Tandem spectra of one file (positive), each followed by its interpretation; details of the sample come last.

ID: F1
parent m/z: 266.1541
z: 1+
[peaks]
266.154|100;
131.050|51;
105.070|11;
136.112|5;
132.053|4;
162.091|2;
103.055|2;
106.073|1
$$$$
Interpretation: The ion is C18H20NO+. Observed at 5.9 min.
Peak assignments: 103.055 C8H7+ (loss of C10H13NO); 105.070 C8H9+ (loss of C10H11NO); 131.050 C9H7O+ (loss of C9H13N); 136.112 C9H14N+ (loss of C9H6O); 162.091 C10H12NO+ (loss of C8H8); 266.154 precursor

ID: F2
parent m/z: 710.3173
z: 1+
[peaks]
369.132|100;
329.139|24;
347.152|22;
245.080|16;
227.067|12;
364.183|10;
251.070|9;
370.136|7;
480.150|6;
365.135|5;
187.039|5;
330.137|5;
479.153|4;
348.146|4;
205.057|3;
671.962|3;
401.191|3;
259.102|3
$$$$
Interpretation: Ion C38H48NO12+, likely [2M+NH4]+ of C19H22O6; structure open. This ion alone may not settle the call. Observed at 5.9 min.
Peak assignments: 187.039 C11H7O3+; 245.080 C14H13O4+; 251.070 C16H11O3+; 329.139 C19H21O5+; 347.152 C19H23O6+; 365.135 C29H17+; 369.132 C21H21O6+; 479.153 C23H27O11+; 480.150 C22H26NO11+

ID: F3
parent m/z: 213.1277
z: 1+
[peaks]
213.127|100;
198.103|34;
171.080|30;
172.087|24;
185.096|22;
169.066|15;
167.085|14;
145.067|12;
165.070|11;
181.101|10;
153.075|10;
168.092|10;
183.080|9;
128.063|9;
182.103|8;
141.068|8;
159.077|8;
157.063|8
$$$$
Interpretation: The ion is C15H17O+. Observed at 6.0 min.
Peak assignments: 165.070 C13H9+ (loss of C2H8O); 167.085 C13H11+ (loss of C2H6O); 169.066 C12H9O+ (loss of C3H8); 171.080 C12H11O+ (loss of C3H6); 181.101 C14H13+ (loss of CH4O); 183.080 C13H11O+ (loss of C2H6); 185.096 C13H13O+ (loss of C2H4); 213.127 precursor

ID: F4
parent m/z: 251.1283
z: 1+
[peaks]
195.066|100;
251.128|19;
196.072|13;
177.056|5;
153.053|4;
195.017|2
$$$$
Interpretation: Ion C14H19O4+, likely [M+H]+ of C14H18O4; structure open. Observed at 6.0 min.
Peak assignments: 177.056 C10H9O3+ (loss of C4H10O); 195.066 C10H11O4+ (loss of C4H8); 251.128 precursor

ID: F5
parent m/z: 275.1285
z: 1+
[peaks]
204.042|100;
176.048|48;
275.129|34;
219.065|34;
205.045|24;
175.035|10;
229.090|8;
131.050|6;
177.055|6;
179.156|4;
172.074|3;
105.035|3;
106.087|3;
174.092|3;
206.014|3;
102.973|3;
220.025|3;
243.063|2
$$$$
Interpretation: Formula C16H18O4, ion [M+H]+. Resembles O-Methylcedrelopsin (COc1cc2ccc(=O)oc2c(CC=C(C)C)c1OC) but not peak for peak; possibly an isomer. Compound class: Phenylpropanoids and polyketides > Coumarins and derivatives. Observed at 6.2 min.
Peak assignments: 131.050 C9H7O+ (loss of C7H12O3); 177.055 C10H9O3+ (loss of C6H10O); 219.065 C12H11O4+ (loss of C4H8); 275.129 precursor

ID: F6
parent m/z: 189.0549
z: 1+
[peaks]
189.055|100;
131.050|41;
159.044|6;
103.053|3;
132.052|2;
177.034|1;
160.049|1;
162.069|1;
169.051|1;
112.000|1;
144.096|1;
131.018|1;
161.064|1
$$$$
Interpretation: The ion is C11H9O3+. May be an in-source fragment. Observed at 6.3 min.
Peak assignments: 103.053 C8H7+ (loss of C3H2O3); 131.050 C9H7O+ (loss of C2H2O2); 159.044 C10H7O2+ (loss of CH2O); 189.055 precursor

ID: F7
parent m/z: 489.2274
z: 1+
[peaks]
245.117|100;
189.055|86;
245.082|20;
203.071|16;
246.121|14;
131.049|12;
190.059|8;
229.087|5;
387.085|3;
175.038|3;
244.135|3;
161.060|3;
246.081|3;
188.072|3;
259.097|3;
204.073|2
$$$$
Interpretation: The ion is C30H33O6+. Likely class: Coumarins and derivatives. Observed at 6.3 min.
Peak assignments: 131.049 C9H7O+; 189.055 C11H9O3+; 203.071 C12H11O3+; 229.087 C14H13O3+; 245.082 C14H13O4+; 245.117 C15H17O3+

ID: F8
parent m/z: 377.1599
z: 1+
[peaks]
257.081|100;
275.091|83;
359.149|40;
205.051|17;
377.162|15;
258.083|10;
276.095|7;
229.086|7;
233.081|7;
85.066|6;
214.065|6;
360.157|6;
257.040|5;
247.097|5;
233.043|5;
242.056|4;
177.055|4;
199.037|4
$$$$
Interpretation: Ion C20H25O7+, likely [M+H]+ of C20H24O7; structure open. Observed at 6.4 min.
Peak assignments: 177.055 C10H9O3+; 205.051 C11H9O4+ (loss of C9H16O3); 229.086 C14H13O3+ (loss of C6H12O4); 233.043 C12H9O5+ (loss of C8H16O2); 233.081 C13H13O4+ (loss of C7H12O3); 247.097 C14H15O4+ (loss of C6H10O3); 257.081 C15H13O4+ (loss of C5H12O3); 275.091 C15H15O5+ (loss of C5H10O2); 359.149 C20H23O6+ (loss of H2O); 377.162 precursor

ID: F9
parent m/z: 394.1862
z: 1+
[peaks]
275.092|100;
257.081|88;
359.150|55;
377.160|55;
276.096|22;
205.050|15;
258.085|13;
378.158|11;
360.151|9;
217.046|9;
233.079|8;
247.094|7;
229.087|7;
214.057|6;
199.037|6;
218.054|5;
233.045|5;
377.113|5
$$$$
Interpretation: Ion C20H28NO7+, likely [M+NH4]+ of C20H24O7; structure open. Likely class: Coumarins and derivatives. Observed at 6.4 min.
Peak assignments: 205.050 C11H9O4+ (loss of C9H19NO3); 229.087 C14H13O3+ (loss of C6H15NO4); 233.045 C12H9O5+ (loss of C8H19NO2); 233.079 C13H13O4+ (loss of C7H15NO3); 275.092 C15H15O5+ (loss of C5H13NO2); 359.150 C20H23O6+ (loss of H2O + NH3); 377.160 C20H25O7+ (loss of NH3); 378.158 C19H24NO7+ (loss of CH4)
Structure candidates for C20H24O7 [M+NH4]+, most likely first: Grandmarin isovalerate, COc1cc2c(c3oc(=O)ccc13)C(O)C(OC(=O)CC(C)C)C(C)(C)O2 (0.06); COc1ccc2ccc(=O)oc2c1C1OC1C(C)(O)COC(=O)CC(C)C (0.04); none of these (0.90)

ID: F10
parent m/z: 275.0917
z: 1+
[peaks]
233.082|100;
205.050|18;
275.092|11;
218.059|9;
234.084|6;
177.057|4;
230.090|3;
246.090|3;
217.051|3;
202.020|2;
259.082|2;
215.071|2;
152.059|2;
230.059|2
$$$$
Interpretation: The ion is C15H15O5+. Observed at 6.4 min.
Peak assignments: 205.050 C11H9O4+ (loss of C4H6O); 233.082 C13H13O4+ (loss of C2H2O); 275.092 precursor

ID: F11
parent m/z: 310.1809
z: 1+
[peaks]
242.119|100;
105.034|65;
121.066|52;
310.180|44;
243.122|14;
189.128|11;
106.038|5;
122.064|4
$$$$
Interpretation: The ion is C20H24NO2+. Likely class: Benzene and substituted derivatives. Observed at 6.6 min.
Peak assignments: 105.034 C7H5O+; 121.066 C8H9O+ (loss of C12H15NO); 189.128 C13H17O+ (loss of C7H7NO); 242.119 C15H16NO2+ (loss of C5H8); 310.180 precursor

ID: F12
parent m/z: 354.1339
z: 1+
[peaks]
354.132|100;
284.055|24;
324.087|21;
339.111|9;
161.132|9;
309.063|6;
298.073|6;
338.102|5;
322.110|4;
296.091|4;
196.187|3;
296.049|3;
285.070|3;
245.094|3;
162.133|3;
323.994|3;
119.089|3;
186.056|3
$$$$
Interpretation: The ion is C20H20NO5+. Observed at 6.7 min.
Peak assignments: 186.056 C11H8NO2+ (loss of C9H12O3); 284.055 C15H10NO5+ (loss of C5H10); 296.091 C17H14NO4+ (loss of C3H6O); 298.073 C16H12NO5+ (loss of C4H8); 322.110 C19H16NO4+ (loss of CH4O); 324.087 C18H14NO5+ (loss of C2H6); 338.102 C19H16NO5+ (loss of CH4); 354.132 precursor

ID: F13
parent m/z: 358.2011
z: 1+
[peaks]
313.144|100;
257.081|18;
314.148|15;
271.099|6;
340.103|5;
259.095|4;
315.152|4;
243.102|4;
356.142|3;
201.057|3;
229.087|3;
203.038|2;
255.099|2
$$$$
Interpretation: The ion is C21H28NO4+. Observed at 6.7 min.
Peak assignments: 257.081 C15H13O4+ (loss of C6H15N); 259.095 C15H15O4+ (loss of C6H13N); 271.099 C16H15O4+ (loss of C5H13N); 313.144 C19H21O4+ (loss of C2H7N)

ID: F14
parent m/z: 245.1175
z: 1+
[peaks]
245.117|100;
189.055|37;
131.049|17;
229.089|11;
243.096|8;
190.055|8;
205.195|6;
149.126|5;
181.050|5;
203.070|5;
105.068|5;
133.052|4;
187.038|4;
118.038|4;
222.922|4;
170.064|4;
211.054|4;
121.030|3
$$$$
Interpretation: Ion C15H17O3+, likely [M+H]+ of C15H16O3; structure open. Likely class: Coumarins and derivatives. Observed at 7.0 min.
Peak assignments: 121.030 C7H5O2+ (loss of C8H12O); 131.049 C9H7O+ (loss of C6H10O2); 187.038 C11H7O3+ (loss of C4H10); 189.055 C11H9O3+ (loss of C4H8); 203.070 C12H11O3+ (loss of C3H6); 245.117 precursor
Structure candidates for C15H16O3 [M+H]+, most likely first: Osthole, COc1ccc2ccc(=O)oc2c1CC=C(C)C (0.34); none of these (0.66)

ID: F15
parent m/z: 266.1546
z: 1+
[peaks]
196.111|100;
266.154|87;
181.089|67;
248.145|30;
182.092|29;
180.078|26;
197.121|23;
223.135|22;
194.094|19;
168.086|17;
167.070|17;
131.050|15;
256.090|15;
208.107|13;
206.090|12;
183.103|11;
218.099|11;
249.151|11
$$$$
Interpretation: The ion is C18H20NO+. Observed at 7.1 min.
Peak assignments: 131.050 C9H7O+ (loss of C9H13N); 196.111 C14H14N+ (loss of C4H6O); 218.099 C16H12N+ (loss of C2H8O); 248.145 C18H18N+ (loss of H2O); 266.154 precursor

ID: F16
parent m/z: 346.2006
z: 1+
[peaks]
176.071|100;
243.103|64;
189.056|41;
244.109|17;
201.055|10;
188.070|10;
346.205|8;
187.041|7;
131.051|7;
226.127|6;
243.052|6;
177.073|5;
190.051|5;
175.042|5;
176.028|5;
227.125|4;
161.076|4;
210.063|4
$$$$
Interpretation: The ion is C20H28NO4+. Observed at 7.2 min.
Peak assignments: 176.071 C10H10NO2+ (loss of C10H18O2); 187.041 C11H7O3+ (loss of C9H21NO); 188.070 C11H10NO2+ (loss of C9H18O2); 189.056 C11H9O3+ (loss of C9H19NO); 190.051 C10H8NO3+ (loss of C10H20O); 201.055 C12H9O3+ (loss of C8H19NO); 243.103 C15H15O3+ (loss of C5H13NO); 346.205 precursor

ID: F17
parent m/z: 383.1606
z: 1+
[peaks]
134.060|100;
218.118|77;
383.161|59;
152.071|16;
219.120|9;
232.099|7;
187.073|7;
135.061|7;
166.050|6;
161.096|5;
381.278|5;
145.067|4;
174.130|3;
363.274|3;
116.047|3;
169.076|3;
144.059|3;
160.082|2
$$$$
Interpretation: Ion C21H23N2O5+, likely [M+H]+ of C21H22N2O5; structure open. Observed at 7.3 min.
Peak assignments: 134.060 C8H8NO+; 152.071 C8H10NO2+; 161.096 C11H13O+; 166.050 C8H8NO3+; 187.073 C7H11N2O4+ (loss of C14H12O); 218.118 C13H16NO2+ (loss of C8H7NO3); 232.099 C13H14NO3+ (loss of C8H9NO2); 383.161 precursor

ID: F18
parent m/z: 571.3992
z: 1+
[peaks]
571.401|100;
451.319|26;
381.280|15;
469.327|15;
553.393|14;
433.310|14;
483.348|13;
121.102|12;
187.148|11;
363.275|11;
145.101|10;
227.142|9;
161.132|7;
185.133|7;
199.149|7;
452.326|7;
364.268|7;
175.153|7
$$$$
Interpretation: The ion is C35H55O6+. Observed at 7.3 min.
Peak assignments: 121.102 C9H13+; 145.101 C11H13+; 161.132 C12H17+; 185.133 C14H17+; 187.148 C14H19+; 199.149 C15H19+; 227.142 C16H19O+; 363.275 C19H39O6+; 381.280 C26H37O2+ (loss of C9H18O4); 451.319 C30H43O3+ (loss of C5H12O3); 483.348 C31H47O4+ (loss of C4H8O2); 553.393 C35H53O5+ (loss of H2O); 571.401 precursor

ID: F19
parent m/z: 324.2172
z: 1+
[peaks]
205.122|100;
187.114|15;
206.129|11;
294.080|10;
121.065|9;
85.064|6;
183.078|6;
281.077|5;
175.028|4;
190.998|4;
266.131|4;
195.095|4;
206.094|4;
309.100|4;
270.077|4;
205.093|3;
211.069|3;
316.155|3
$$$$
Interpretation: The ion is C18H30NO4+. Observed at 7.3 min.
Peak assignments: 85.064 C5H9O+; 121.065 C8H9O+; 205.122 C13H17O2+ (loss of C5H13NO2)

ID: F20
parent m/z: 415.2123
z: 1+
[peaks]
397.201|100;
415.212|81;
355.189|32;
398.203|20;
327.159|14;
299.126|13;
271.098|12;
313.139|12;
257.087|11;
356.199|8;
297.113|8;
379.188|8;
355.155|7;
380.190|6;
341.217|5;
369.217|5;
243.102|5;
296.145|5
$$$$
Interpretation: Ion C24H31O6+, likely [M+H]+ of C24H30O6; structure open. Observed at 7.5 min.
Peak assignments: 243.102 C15H15O3+ (loss of C9H16O3); 271.098 C16H15O4+ (loss of C8H16O2); 297.113 C18H17O4+ (loss of C6H14O2); 299.126 C18H19O4+ (loss of C6H12O2); 327.159 C20H23O4+ (loss of C4H8O2); 355.155 C21H23O5+ (loss of C3H8O); 355.189 C22H27O4+ (loss of C2H4O2); 379.188 C24H27O4+ (loss of 2 H2O); 397.201 C24H29O5+ (loss of H2O); 415.212 precursor

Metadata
Organism: Citrus sinensis
MS platform: maXis 4G
Preparation in this study: Ethanol extraction of leaf, budwood and root tissue; LC-MS/MS on a Bruker maXis 4G qTOF; ethanol blanks run on plates.
Strain: Valencia scion
Disease rating: 3
Setting: orchard grove
Extract: ethanol
Health: Sick
Material: Roots
Genotype: rootstock Swingle
Project: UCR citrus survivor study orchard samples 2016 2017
